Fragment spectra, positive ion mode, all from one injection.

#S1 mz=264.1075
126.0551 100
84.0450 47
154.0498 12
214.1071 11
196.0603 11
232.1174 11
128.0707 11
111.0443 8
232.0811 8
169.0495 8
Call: Fragments: 196.0603 C9H10NO4+, 154.0498 C7H8NO3+, 126.0551 C6H8NO2+, 84.0450 C4H6NO+. C10H18NO7+; most likely C10H17NO7 as [M+H]+. No structure assigned. RT = 1.5 min

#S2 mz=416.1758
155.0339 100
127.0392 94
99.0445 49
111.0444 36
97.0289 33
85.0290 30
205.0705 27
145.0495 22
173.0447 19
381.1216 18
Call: Peaks explained: 155.0339 C7H7O4+, 127.0392 C6H7O3+. C15H30NO12+; most likely C15H26O12 as [M+NH4]+. No structure assigned. RT = 1.9 min

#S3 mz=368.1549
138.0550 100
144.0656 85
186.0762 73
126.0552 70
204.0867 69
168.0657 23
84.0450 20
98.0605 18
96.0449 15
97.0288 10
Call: C14H26NO10+; most likely C14H25NO10 as [M+H]+. No structure assigned. RT = 0.8 min

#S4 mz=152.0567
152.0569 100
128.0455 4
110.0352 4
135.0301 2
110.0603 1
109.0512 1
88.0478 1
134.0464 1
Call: C5H5N5O, seen as [M+H]+. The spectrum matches guanine, Nc1nc(=O)c2[nH]cnc2[nH]1 (MSI level 2). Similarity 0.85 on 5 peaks. RT = 0.7 min

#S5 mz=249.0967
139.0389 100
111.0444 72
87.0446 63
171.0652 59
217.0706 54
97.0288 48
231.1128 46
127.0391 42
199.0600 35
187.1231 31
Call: Peaks explained: 217.0706 C9H13O6+, 171.0652 C8H11O4+, 139.0389 C7H7O3+, 111.0444 C6H7O2+, 97.0288 C5H5O2+, 87.0446 C4H7O2+. Ion formula C10H17O7+; adduct and structure open. RT = 1.7 min

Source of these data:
Source given for the study: environmental samples
Instrument: Q Exactive
Study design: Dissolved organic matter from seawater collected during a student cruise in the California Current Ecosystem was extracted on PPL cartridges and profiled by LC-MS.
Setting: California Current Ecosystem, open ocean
Extract: solid-phase extraction, PPL cartridge
Material: seawater dissolved organic matter
Study: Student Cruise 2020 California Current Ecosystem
Tags: DOM, Ocean, CCE
